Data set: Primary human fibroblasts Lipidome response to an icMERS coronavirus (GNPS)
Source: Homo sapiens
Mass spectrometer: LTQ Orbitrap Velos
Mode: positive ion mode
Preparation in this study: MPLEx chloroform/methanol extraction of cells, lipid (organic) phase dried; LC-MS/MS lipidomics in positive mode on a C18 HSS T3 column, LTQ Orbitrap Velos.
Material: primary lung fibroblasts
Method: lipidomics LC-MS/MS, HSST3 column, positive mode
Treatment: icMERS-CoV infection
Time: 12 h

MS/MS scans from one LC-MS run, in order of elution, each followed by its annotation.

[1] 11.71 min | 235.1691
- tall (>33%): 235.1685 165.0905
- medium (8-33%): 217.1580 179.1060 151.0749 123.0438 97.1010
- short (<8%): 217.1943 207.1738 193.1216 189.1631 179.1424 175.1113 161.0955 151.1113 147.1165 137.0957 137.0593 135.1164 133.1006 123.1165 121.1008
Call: Ion formula C15H23O2+; adduct and structure open.
Peaks:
  97.1010 C7H13+
  121.1008 C9H13+
  123.0438 C7H7O2+
  123.1165 C9H15+
  133.1006 C10H13+
  135.1164 C10H15+
  137.0593 C8H9O2+ (loss of C7H14)
  137.0957 C9H13O+ (loss of C6H10O)
  147.1165 C11H15+ (loss of C4H8O2)
  151.0749 C9H11O2+ (loss of C6H12)
  151.1113 C10H15O+ (loss of C5H8O)
  161.0955 C11H13O+ (loss of C4H10O)
  165.0905 C10H13O2+ (loss of C5H10)
  175.1113 C12H15O+ (loss of C3H8O)
  179.1060 C11H15O2+ (loss of C4H8)
  179.1424 C12H19O+ (loss of C3H4O)
  189.1631 C14H21+ (loss of CH2O2)
  193.1216 C12H17O2+ (loss of C3H6)
  207.1738 C14H23O+ (loss of CO)
  217.1580 C15H21O+ (loss of H2O)
  235.1685 precursor

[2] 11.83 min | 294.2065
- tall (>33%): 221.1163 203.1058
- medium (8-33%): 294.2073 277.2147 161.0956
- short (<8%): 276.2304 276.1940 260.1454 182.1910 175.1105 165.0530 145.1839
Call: Ion C17H28NO3+, likely [M+NH4]+ of C17H24O3; structure open. Class: Benzene and substituted derivatives.
Peaks:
  161.0956 C11H13O+
  221.1163 C13H17O3+ (loss of C4H11N)
  276.1940 C17H26NO2+ (loss of H2O)
  294.2073 precursor

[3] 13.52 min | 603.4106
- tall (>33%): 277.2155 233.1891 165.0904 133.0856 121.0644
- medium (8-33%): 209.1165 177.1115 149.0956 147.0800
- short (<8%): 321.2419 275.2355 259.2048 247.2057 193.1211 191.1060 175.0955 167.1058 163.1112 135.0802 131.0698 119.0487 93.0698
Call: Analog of Nonoxynol-9 (CCCCCCCCCc1ccc(OCCOCCOCCOCCOCCOCCOCCOCCOCCO)cc1); mass difference -14.0157, -CH2. That gives C32H58O10 ([M+H]+). Reads as one CH2 fewer (demethylated form or lower homolog). The link is tentative.
Peaks:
  121.0644 C8H9O+
  133.0856 C6H13O3+
  147.0800 C10H11O+
  165.0904 C10H13O2+
  177.1115 C8H17O4+
  209.1165 C12H17O3+
  233.1891 C16H25O+
  247.2057 C17H27O+
  277.2155 C18H29O2+
  321.2419 C20H33O3+

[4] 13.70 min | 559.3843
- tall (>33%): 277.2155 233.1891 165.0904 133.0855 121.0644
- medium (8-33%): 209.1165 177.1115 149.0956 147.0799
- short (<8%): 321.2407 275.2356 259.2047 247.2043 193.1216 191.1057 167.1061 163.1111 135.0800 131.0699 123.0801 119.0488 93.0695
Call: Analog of Nonoxynol-9 (CCCCCCCCCc1ccc(OCCOCCOCCOCCOCCOCCOCCOCCOCCO)cc1); mass difference -58.0419, -C3H6O. That gives C30H54O9 ([M+H]+). The link is tentative.
Peaks:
  121.0644 C8H9O+
  133.0855 C6H13O3+
  147.0799 C10H11O+
  165.0904 C10H13O2+
  177.1115 C8H17O4+
  209.1165 C12H17O3+
  233.1891 C16H25O+
  247.2043 C17H27O+
  277.2155 C18H29O2+

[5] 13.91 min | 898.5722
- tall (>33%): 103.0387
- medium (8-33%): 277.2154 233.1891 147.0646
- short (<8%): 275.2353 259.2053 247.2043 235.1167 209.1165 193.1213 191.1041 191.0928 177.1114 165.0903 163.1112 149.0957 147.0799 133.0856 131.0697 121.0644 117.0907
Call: Ion C44H84NO17+, likely [M+NH4]+ of C44H80O17; structure open.
Peaks:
  103.0387 C4H7O3+
  121.0644 C8H9O+
  133.0856 C6H13O3+
  147.0646 C6H11O4+
  147.0799 C10H11O+
  165.0903 C10H13O2+
  233.1891 C16H25O+
  277.2154 C18H29O2+
Structure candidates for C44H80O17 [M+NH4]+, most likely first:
  CCCCCCCCc1ccc(OCCOCCOCCOCCOCCOCCOCCOCCOCCOCCOCCOCCOCCOCCOCC(=O)O)cc1 (0.23)
  CC(C)(C)CC(C)(C)c1ccc(OCCOCCOCCOCCOCCOCCOCCOCCOCCOCCOCCOCCOCCOCCOCC(=O)O)cc1 (in silico) (0.09)
  none of these (0.68)

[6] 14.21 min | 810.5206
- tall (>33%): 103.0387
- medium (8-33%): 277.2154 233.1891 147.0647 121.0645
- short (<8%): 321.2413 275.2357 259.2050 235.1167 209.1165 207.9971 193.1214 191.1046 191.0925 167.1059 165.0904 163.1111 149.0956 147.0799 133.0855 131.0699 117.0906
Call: Ion C40H76NO15+, likely [M+NH4]+ of C40H72O15; structure open. Class: Benzene and substituted derivatives.
Peaks:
  103.0387 C4H7O3+
  121.0645 C8H9O+
  133.0855 C6H13O3+
  147.0647 C6H11O4+
  147.0799 C10H11O+
  165.0904 C10H13O2+
  233.1891 C16H25O+
  235.1167 C10H19O6+
  277.2154 C18H29O2+
Structure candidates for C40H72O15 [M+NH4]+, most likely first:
  CCCCCCCCc1ccc(OCCOCCOCCOCCOCCOCCOCCOCCOCCOCCOCCOCCOCC(=O)O)cc1 (0.25)
  CC(C)(C)CC(C)(C)c1ccc(OCCOCCOCCOCCOCCOCCOCCOCCOCCOCCOCCOCCOCC(=O)O)cc1 (in silico) (0.13)
  none of these (0.62)

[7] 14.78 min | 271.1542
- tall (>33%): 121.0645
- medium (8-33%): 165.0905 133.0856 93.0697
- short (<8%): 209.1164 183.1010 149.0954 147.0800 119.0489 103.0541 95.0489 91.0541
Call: Ion C14H23O5+, likely [M+H]+ of C14H22O5; structure open. Class: Phenol ethers.
Peaks:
  93.0697 C7H9+
  121.0645 C8H9O+
  133.0856 C6H13O3+
  147.0800 C10H11O+
  165.0905 C10H13O2+
Structure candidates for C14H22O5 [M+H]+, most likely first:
  2-[2-[2-(2-phenoxyethoxy)ethoxy]ethoxy]ethanol, OCCOCCOCCOCCOc1ccccc1 (0.51)
  none of these (0.49)

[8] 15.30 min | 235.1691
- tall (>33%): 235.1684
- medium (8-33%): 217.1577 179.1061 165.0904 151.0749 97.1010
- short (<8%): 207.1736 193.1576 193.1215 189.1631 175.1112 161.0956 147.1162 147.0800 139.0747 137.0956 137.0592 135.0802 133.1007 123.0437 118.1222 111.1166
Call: Ion C15H23O2+, likely [M+H]+ of C15H22O2; structure open.
Peaks:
  97.1010 C7H13+
  111.1166 C8H15+
  123.0437 C7H7O2+
  133.1007 C10H13+
  135.0802 C9H11O+
  137.0592 C8H9O2+ (loss of C7H14)
  137.0956 C9H13O+ (loss of C6H10O)
  139.0747 C8H11O2+ (loss of C7H12)
  147.0800 C10H11O+ (loss of C5H12O)
  147.1162 C11H15+ (loss of C4H8O2)
  151.0749 C9H11O2+ (loss of C6H12)
  161.0956 C11H13O+ (loss of C4H10O)
  165.0904 C10H13O2+ (loss of C5H10)
  175.1112 C12H15O+ (loss of C3H8O)
  179.1061 C11H15O2+ (loss of C4H8)
  189.1631 C14H21+ (loss of CH2O2)
  193.1215 C12H17O2+ (loss of C3H6)
  193.1576 C13H21O+ (loss of C2H2O)
  207.1736 C14H23O+ (loss of CO)
  217.1577 C15H21O+ (loss of H2O)
  235.1684 precursor

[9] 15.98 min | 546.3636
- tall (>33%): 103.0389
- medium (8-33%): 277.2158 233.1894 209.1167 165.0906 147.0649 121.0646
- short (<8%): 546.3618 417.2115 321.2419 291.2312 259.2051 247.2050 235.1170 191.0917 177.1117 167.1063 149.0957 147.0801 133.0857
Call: Ion C28H52NO9+, likely [M+NH4]+ of C28H48O9; structure open. Class: Benzene and substituted derivatives.
Peaks:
  103.0389 C4H7O3+
  121.0646 C8H9O+
  133.0857 C6H13O3+
  147.0649 C6H11O4+
  147.0801 C10H11O+
  165.0906 C10H13O2+
  209.1167 C12H17O3+
  233.1894 C16H25O+
  235.1170 C10H19O6+
  277.2158 C18H29O2+
  417.2115 C20H33O9+
  546.3618 precursor
Structure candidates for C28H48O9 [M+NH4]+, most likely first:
  CC(C)(C)CC(C)(C)c1ccc(OCCOCCOCCOCCOCCOCCOCC(=O)O)cc1 (in silico) (0.21)
  none of these (0.79)

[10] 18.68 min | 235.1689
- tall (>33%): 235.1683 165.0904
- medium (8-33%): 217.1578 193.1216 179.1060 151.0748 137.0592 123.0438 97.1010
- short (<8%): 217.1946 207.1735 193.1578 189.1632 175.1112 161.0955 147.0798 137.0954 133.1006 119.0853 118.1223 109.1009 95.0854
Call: Ion formula C15H23O2+; adduct and structure open.
Peaks:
  95.0854 C7H11+
  97.1010 C7H13+
  109.1009 C8H13+
  119.0853 C9H11+
  123.0438 C7H7O2+
  133.1006 C10H13+
  137.0592 C8H9O2+ (loss of C7H14)
  137.0954 C9H13O+ (loss of C6H10O)
  147.0798 C10H11O+ (loss of C5H12O)
  151.0748 C9H11O2+ (loss of C6H12)
  161.0955 C11H13O+ (loss of C4H10O)
  165.0904 C10H13O2+ (loss of C5H10)
  175.1112 C12H15O+ (loss of C3H8O)
  179.1060 C11H15O2+ (loss of C4H8)
  189.1632 C14H21+ (loss of CH2O2)
  193.1216 C12H17O2+ (loss of C3H6)
  193.1578 C13H21O+ (loss of C2H2O)
  207.1735 C14H23O+ (loss of CO)
  217.1578 C15H21O+ (loss of H2O)
  235.1683 precursor

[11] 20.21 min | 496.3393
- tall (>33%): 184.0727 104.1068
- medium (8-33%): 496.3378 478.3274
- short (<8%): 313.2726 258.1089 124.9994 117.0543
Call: [M+H]+ of LPC 16:0, C24H50NO7P (rule-based lipid annotation).
Peaks:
  104.1068 C5H14NO+
  184.0727 C5H15NO4P+
  478.3274 C24H49NO6P+ (loss of H2O)
  496.3378 precursor

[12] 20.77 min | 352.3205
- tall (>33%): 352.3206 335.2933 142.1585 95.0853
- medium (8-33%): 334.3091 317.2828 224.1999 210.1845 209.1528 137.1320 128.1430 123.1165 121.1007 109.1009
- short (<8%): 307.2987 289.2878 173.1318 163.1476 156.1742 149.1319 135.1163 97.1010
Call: Ion formula C22H42NO2+; adduct and structure open.
Peaks:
  95.0853 C7H11+
  97.1010 C7H13+
  109.1009 C8H13+
  121.1007 C9H13+
  123.1165 C9H15+
  128.1430 C8H18N+
  135.1163 C10H15+
  137.1320 C10H17+
  142.1585 C9H20N+
  149.1319 C11H17+
  156.1742 C10H22N+
  163.1476 C12H19+
  173.1318 C13H17+
  209.1528 C13H21O2+
  210.1845 C13H24NO+
  224.1999 C14H26NO+
  289.2878 C21H37+ (loss of CH5NO2)
  307.2987 C21H39O+ (loss of CH3NO)
  317.2828 C22H37O+ (loss of H2O + NH3)
  334.3091 C22H40NO+ (loss of H2O)
  335.2933 C22H39O2+ (loss of NH3)
  352.3206 precursor

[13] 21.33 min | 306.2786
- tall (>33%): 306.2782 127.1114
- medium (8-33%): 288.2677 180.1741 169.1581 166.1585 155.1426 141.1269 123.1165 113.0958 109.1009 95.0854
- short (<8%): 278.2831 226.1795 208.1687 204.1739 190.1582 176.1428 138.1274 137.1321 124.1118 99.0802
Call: Ion formula C20H36NO+; adduct and structure open.
Peaks:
  95.0854 C7H11+
  99.0802 C6H11O+
  109.1009 C8H13+
  113.0958 C7H13O+
  123.1165 C9H15+
  124.1118 C8H14N+
  127.1114 C8H15O+
  137.1321 C10H17+
  138.1274 C9H16N+
  141.1269 C9H17O+
  155.1426 C10H19O+
  166.1585 C11H20N+
  169.1581 C11H21O+
  176.1428 C12H18N+
  180.1741 C12H22N+
  190.1582 C13H20N+
  204.1739 C14H22N+
  208.1687 C13H22NO+ (loss of C7H14)
  278.2831 C19H36N+ (loss of CO)
  288.2677 C20H34N+ (loss of H2O)
  306.2782 precursor

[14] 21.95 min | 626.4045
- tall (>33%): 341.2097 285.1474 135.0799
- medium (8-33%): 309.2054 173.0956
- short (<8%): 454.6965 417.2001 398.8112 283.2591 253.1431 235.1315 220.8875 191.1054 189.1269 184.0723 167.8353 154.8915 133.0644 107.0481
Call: Ion C37H56NO7+, likely [M+NH4]+ of C37H52O7; structure open. Class: Benzene and substituted derivatives.
Peaks:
  133.0644 C9H9O+
  135.0799 C9H11O+
  173.0956 C12H13O+
  191.1054 C12H15O2+
  253.1431 C14H21O4+
  285.1474 C18H21O3+
  309.2054 C18H29O4+
  341.2097 C22H29O3+

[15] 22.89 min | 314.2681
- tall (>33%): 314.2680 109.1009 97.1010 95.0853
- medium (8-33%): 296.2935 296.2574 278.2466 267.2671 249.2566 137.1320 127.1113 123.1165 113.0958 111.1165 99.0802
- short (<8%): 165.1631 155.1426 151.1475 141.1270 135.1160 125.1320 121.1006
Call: Ion C18H36NO3+, likely [M+H]+ of C18H35NO3; structure open.
Peaks:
  95.0853 C7H11+
  97.1010 C7H13+
  99.0802 C6H11O+
  109.1009 C8H13+
  111.1165 C8H15+
  113.0958 C7H13O+
  121.1006 C9H13+
  123.1165 C9H15+
  125.1320 C9H17+
  127.1113 C8H15O+
  135.1160 C10H15+
  137.1320 C10H17+
  141.1270 C9H17O+
  151.1475 C11H19+
  155.1426 C10H19O+
  165.1631 C12H21+
  278.2466 C18H32NO+ (loss of 2 H2O)
  296.2574 C18H34NO2+ (loss of H2O)
  314.2680 precursor

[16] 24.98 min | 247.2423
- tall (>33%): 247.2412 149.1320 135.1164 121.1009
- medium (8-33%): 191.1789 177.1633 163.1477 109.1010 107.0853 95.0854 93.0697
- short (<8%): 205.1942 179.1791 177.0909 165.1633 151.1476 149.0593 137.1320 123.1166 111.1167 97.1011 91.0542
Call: Ion formula C18H31+; adduct and structure open.
Peaks:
  93.0697 C7H9+
  95.0854 C7H11+
  97.1011 C7H13+
  107.0853 C8H11+
  109.1010 C8H13+
  121.1009 C9H13+
  123.1166 C9H15+
  135.1164 C10H15+
  137.1320 C10H17+
  149.1320 C11H17+ (loss of C7H14)
  151.1476 C11H19+ (loss of C7H12)
  163.1477 C12H19+ (loss of C6H12)
  165.1633 C12H21+ (loss of C6H10)
  177.1633 C13H21+ (loss of C5H10)
  191.1789 C14H23+ (loss of C4H8)
  205.1942 C15H25+ (loss of C3H6)
  247.2412 precursor

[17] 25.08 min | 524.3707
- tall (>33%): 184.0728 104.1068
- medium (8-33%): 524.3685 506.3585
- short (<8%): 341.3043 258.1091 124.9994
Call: Fragments are those of a lysophosphatidylcholine. Mass fits LPC 18:0, C26H54NO7P, as [M+H]+. Branching and the place of the chain on the backbone are not determined.
Peaks:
  104.1068 C5H14NO+
  184.0728 C5H15NO4P+
  506.3585 C26H53NO6P+ (loss of H2O)
  524.3685 precursor

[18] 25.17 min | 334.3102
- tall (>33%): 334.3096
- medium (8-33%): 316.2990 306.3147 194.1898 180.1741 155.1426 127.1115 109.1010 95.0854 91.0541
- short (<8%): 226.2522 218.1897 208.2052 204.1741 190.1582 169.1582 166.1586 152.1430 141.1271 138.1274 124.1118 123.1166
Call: Ion formula C22H40NO+; adduct and structure open.
Peaks:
  91.0541 C7H7+
  95.0854 C7H11+
  109.1010 C8H13+
  123.1166 C9H15+
  124.1118 C8H14N+
  127.1115 C8H15O+
  138.1274 C9H16N+
  141.1271 C9H17O+
  152.1430 C10H18N+
  155.1426 C10H19O+
  166.1586 C11H20N+
  169.1582 C11H21O+
  180.1741 C12H22N+
  190.1582 C13H20N+
  194.1898 C13H24N+
  204.1741 C14H22N+
  208.2052 C14H26N+
  218.1897 C15H24N+
  226.2522 C15H32N+
  306.3147 C21H40N+ (loss of CO)
  316.2990 C22H38N+ (loss of H2O)
  334.3096 precursor

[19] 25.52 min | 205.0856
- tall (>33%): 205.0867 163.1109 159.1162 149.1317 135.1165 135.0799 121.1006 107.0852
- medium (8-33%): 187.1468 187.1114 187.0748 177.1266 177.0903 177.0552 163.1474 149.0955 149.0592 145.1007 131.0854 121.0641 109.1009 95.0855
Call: Ion formula C12H13O3+; adduct and structure open.
Peaks:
  107.0852 C8H11+ (loss of C4H2O3)
  121.0641 C8H9O+ (loss of C4H4O2)
  121.1006 C9H13+ (loss of C3O3)
  131.0854 C10H11+ (loss of C2H2O3)
  135.0799 C9H11O+ (loss of C3H2O2)
  149.0592 C9H9O2+ (loss of C3H4O)
  149.0955 C10H13O+ (loss of C2O2)
  177.0552 C10H9O3+ (loss of C2H4)
  177.0903 C11H13O2+ (loss of CO)
  187.0748 C12H11O2+ (loss of H2O)
  205.0867 precursor

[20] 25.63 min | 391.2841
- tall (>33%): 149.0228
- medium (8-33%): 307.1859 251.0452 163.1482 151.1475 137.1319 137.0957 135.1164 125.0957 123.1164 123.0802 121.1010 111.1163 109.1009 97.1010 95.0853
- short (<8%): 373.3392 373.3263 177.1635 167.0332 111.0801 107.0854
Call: Ion C24H39O4+, likely [M+H]+ of C24H38O4; structure open.
Peaks:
  95.0853 C7H11+
  97.1010 C7H13+
  107.0854 C8H11+
  109.1009 C8H13+
  111.0801 C7H11O+
  111.1163 C8H15+
  121.1010 C9H13+
  123.0802 C8H11O+
  123.1164 C9H15+
  125.0957 C8H13O+
  135.1164 C10H15+
  137.0957 C9H13O+
  137.1319 C10H17+
  149.0228 C8H5O3+
  151.1475 C11H19+
  163.1482 C12H19+
  167.0332 C8H7O4+
  177.1635 C13H21+

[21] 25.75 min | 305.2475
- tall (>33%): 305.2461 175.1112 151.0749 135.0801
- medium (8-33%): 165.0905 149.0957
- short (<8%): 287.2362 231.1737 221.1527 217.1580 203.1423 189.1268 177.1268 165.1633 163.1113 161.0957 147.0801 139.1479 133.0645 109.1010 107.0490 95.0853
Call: Ion formula C20H33O2+; adduct and structure open.
Peaks:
  109.1010 C8H13+
  135.0801 C9H11O+
  147.0801 C10H11O+
  149.0957 C10H13O+
  151.0749 C9H11O2+
  165.0905 C10H13O2+
  175.1112 C12H15O+
  177.1268 C12H17O+
  189.1268 C13H17O+
  203.1423 C14H19O+
  287.2362 C20H31O+ (loss of H2O)
  305.2461 precursor

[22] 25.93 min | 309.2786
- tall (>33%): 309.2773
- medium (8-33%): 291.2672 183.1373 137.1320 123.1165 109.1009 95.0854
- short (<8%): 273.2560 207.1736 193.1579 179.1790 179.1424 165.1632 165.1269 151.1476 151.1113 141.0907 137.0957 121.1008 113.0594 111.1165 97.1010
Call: Ion formula C20H37O2+; adduct and structure open.
Peaks:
  95.0854 C7H11+
  97.1010 C7H13+
  109.1009 C8H13+
  111.1165 C8H15+
  113.0594 C6H9O2+
  121.1008 C9H13+
  123.1165 C9H15+
  137.0957 C9H13O+
  137.1320 C10H17+
  141.0907 C8H13O2+
  151.1113 C10H15O+
  151.1476 C11H19+
  165.1269 C11H17O+
  165.1632 C12H21+
  179.1424 C12H19O+
  179.1790 C13H23+
  183.1373 C11H19O2+
  193.1579 C13H21O+
  207.1736 C14H23O+
  273.2560 C20H33+ (loss of 2 H2O)
  291.2672 C20H35O+ (loss of H2O)
  309.2773 precursor

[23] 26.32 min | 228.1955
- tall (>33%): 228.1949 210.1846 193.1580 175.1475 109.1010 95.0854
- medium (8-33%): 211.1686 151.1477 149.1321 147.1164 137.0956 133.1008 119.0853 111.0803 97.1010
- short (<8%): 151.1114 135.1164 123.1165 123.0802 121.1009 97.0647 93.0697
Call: Ion formula C13H26NO2+; adduct and structure open. Class: Fatty Acyls.
Peaks:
  93.0697 C7H9+
  95.0854 C7H11+
  97.0647 C6H9O+
  97.1010 C7H13+
  109.1010 C8H13+
  111.0803 C7H11O+
  119.0853 C9H11+
  121.1009 C9H13+
  123.0802 C8H11O+
  123.1165 C9H15+
  133.1008 C10H13+ (loss of C3H13NO2)
  135.1164 C10H15+ (loss of C3H11NO2)
  147.1164 C11H15+ (loss of C2H11NO2)
  149.1321 C11H17+ (loss of C2H9NO2)
  151.1114 C10H15O+ (loss of C3H11NO)
  151.1477 C11H19+ (loss of C2H7NO2)
  175.1475 C13H19+ (loss of 2 H2O + NH3)
  193.1580 C13H21O+ (loss of H2O + NH3)
  210.1846 C13H24NO+ (loss of H2O)
  211.1686 C13H23O2+ (loss of NH3)
  228.1949 precursor

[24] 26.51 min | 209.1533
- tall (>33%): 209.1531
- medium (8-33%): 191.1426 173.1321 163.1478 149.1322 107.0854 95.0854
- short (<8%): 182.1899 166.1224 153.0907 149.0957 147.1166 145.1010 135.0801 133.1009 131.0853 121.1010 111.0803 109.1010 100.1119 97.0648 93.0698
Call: Ion formula C13H21O2+; adduct and structure open.
Peaks:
  93.0698 C7H9+
  95.0854 C7H11+
  97.0648 C6H9O+
  107.0854 C8H11+
  109.1010 C8H13+
  111.0803 C7H11O+ (loss of C6H10O)
  121.1010 C9H13+ (loss of C4H8O2)
  131.0853 C10H11+ (loss of C3H10O2)
  133.1009 C10H13+ (loss of C3H8O2)
  135.0801 C9H11O+ (loss of C4H10O)
  145.1010 C11H13+ (loss of C2H8O2)
  147.1166 C11H15+ (loss of C2H6O2)
  149.0957 C10H13O+ (loss of C3H8O)
  149.1322 C11H17+ (loss of C2H4O2)
  153.0907 C9H13O2+ (loss of C4H8)
  163.1478 C12H19+ (loss of CH2O2)
  173.1321 C13H17+ (loss of 2 H2O)
  191.1426 C13H19O+ (loss of H2O)
  209.1531 precursor

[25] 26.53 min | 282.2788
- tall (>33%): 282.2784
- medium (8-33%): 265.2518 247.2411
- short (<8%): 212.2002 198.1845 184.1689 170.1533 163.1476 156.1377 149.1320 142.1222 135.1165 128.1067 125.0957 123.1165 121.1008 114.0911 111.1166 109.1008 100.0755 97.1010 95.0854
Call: FA 18:1 amide, C18H35NO, [M+H]+ (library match). Compound class: fatty acid amide.
Peaks:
  95.0854 C7H11+
  97.1010 C7H13+
  100.0755 C5H10NO+
  109.1008 C8H13+
  111.1166 C8H15+
  114.0911 C6H12NO+
  121.1008 C9H13+
  123.1165 C9H15+
  125.0957 C8H13O+
  128.1067 C7H14NO+
  135.1165 C10H15+
  142.1222 C8H16NO+
  149.1320 C11H17+
  156.1377 C9H18NO+
  170.1533 C10H20NO+
  184.1689 C11H22NO+ (loss of C7H14)
  198.1845 C12H24NO+ (loss of C6H12)
  212.2002 C13H26NO+ (loss of C5H10)
  247.2411 C18H31+ (loss of H2O + NH3)
  265.2518 C18H33O+ (loss of NH3)
  282.2784 precursor
